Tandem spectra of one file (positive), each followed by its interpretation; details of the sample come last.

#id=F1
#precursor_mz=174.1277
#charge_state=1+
[55.0547, 3.7] (C4H7+)
[71.0858, 2.0] (C5H11+)
[88.0215, 1.1]
[91.0545, 3.3] (C7H7+)
[104.0531, 1.3]
[105.0701, 7.6] (C8H9+)
[105.1101, 1.0]
[106.0653, 1.5] (C7H8N+)
[112.0944, 1.2]
[117.0696, 4.7] (C9H9+)
[118.0653, 7.2] (C8H8N+)
[129.0696, 4.3] (C10H9+)
[130.0648, 2.6] (C9H8N+)
[131.0726, 3.2] (C9H9N+•)
[131.0846, 1.9]
[132.0476, 2.5]
[132.0806, 19.3] (C9H10N+)
[132.0903, 2.4]
[142.0772, 2.6] (C11H10+•)
[144.0804, 3.2] (C10H10N+)
[145.0884, 4.0] (C10H11N+•)
[146.0601, 1.4]
[157.1007, 1.6] (C12H13+)
[157.9378, 1.2]
[158.0956, 2.2] (C11H12N+)
[159.1039, 4.3] (C11H13N+•)
[174.1274, 100.0] (C12H16N+ precursor)
Result: Ion formula C12H16N+; adduct and structure open. (p = 1.00). Retention time: 2.5 min.
Ranked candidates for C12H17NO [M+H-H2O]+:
- 2-(2-methylprop-2-enylamino)-1-phenylethanol, C=C(C)CNCC(O)c1ccccc1 0.23
- not listed 0.77

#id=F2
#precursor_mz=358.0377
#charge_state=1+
[74.0970, 7.9]
[137.0231, 2.8]
[176.0157, 3.5]
[204.0110, 20.2] (C10H6NO2S+)
[205.9903, 3.1]
[221.9545, 4.1]
[251.0564, 2.7]
[267.0510, 11.3]
[271.0054, 2.7]
[278.0442, 4.4]
[285.0622, 2.1]
[296.0549, 3.1]
[307.0457, 3.5]
[312.0320, 75.6] (C16H10NO4S+)
[312.0742, 2.9]
[316.0259, 2.1]
[339.9793, 3.2]
[340.0270, 100.0] (C17H10NO5S+)
[340.0756, 2.6]
[358.0360, 7.1] (C17H12NO6S+ precursor)
Result: Ion formula C17H12NO6S+; adduct and structure open. Another ion of the same compound would help confirm this. (p = 0.90). Retention time: 2.5 min.

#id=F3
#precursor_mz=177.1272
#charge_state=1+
[59.0497, 29.2] (C3H7O+)
[69.0340, 5.9] (C4H5O+)
[69.0702, 10.3] (C5H9+)
[71.0497, 4.5] (C4H7O+)
[79.0546, 7.4] (C6H7+)
[81.0701, 11.7] (C6H9+)
[91.0542, 9.7] (C7H7+)
[93.0700, 23.8] (C7H9+)
[95.0858, 16.5] (C7H11+)
[105.0698, 7.6] (C8H9+)
[107.0492, 5.2] (C7H7O+)
[107.0855, 27.6] (C8H11+)
[109.0647, 4.8] (C7H9O+)
[109.1006, 8.0] (C8H13+)
[117.0698, 12.2] (C9H9+)
[119.0853, 14.0] (C9H11+)
[121.0652, 19.2] (C8H9O+)
[121.1012, 24.8] (C9H13+)
[131.0856, 23.4] (C10H11+)
[133.1008, 9.4] (C10H13+)
[135.0797, 6.9] (C9H11O+)
[135.1164, 20.6] (C10H15+)
[149.0230, 5.4]
[149.0592, 5.1]
[149.0960, 8.9] (C10H13O+)
[149.1321, 11.5] (C11H17+)
[159.1167, 45.6] (C12H15+)
[177.1273, 100.0] (C12H17O+ precursor)
Result: Ion formula C12H17O+; adduct and structure open. (p = 1.00). Retention time: 2.5 min.

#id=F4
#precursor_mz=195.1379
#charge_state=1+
[67.0548, 10.0] (C5H7+)
[69.0703, 9.0] (C5H9+)
[71.0498, 23.1] (C4H7O+)
[81.0702, 19.2] (C6H9+)
[83.0495, 9.0] (C5H7O+)
[85.0653, 23.5] (C5H9O+)
[91.0544, 8.6] (C7H7+)
[93.0701, 27.5] (C7H9+)
[95.0857, 19.4] (C7H11+)
[97.0649, 17.9] (C6H9O+)
[99.0441, 7.5] (C5H7O2+)
[105.0696, 8.3] (C8H9+)
[107.0855, 22.7] (C8H11+)
[109.0651, 9.4] (C7H9O+)
[109.1013, 16.9] (C8H13+)
[119.0858, 31.3] (C9H11+)
[121.0650, 23.7] (C8H9O+)
[121.1011, 12.5] (C9H13+)
[125.0959, 13.0] (C8H13O+)
[131.0852, 13.6] (C10H11+)
[133.1009, 20.4] (C10H13+)
[135.0804, 10.2] (C9H11O+)
[135.1164, 53.9] (C10H15+)
[137.0960, 63.5] (C9H13O+)
[149.1324, 24.3] (C11H17+)
[159.1166, 100.0] (C12H15+)
[177.1273, 68.1] (C12H17O+)
[195.1367, 55.9] (C12H19O2+ precursor)
Result: Ion formula C12H19O2+; adduct and structure open. (p = 1.00). Retention time: 2.5 min.

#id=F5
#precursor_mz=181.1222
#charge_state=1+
[55.0184, 7.7] (C3H3O+)
[67.0549, 6.7] (C5H7+)
[69.0703, 12.1] (C5H9+)
[71.0495, 11.7] (C4H7O+)
[79.0546, 24.7] (C6H7+)
[81.0706, 16.7] (C6H9+)
[91.0542, 7.4] (C7H7+)
[93.0703, 54.7] (C7H9+)
[95.0859, 16.3] (C7H11+)
[97.0652, 32.6] (C6H9O+)
[105.0700, 8.8] (C8H9+)
[107.0857, 51.6] (C8H11+)
[109.0650, 18.5] (C7H9O+)
[111.0804, 8.4] (C7H11O+)
[119.0857, 20.6] (C9H11+)
[121.0649, 7.7] (C8H9O+)
[121.1012, 100.0] (C9H13+)
[123.0806, 28.5] (C8H11O+)
[124.0520, 41.6] (C7H8O2+•)
[125.0592, 7.9] (C7H9O2+)
[135.0805, 7.3] (C9H11O+)
[135.1167, 39.2] (C10H15+)
[139.0752, 59.9] (C8H11O2+)
[139.1114, 22.0] (C9H15O+)
[145.1009, 46.7] (C11H13+)
[153.1389, 6.5]
[163.1115, 94.0] (C11H15O+)
[181.1210, 38.4] (C11H17O2+ precursor)
Result: Ion formula C11H17O2+; adduct and structure open. (p = 1.00). Retention time: 2.6 min.

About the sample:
Species: Streptomyces sp.
Acquired on: Q Exactive HF
Data set: Tuebingen Natural Product discover Class
Keywords: Natural compounds, Streptomyces
Accession: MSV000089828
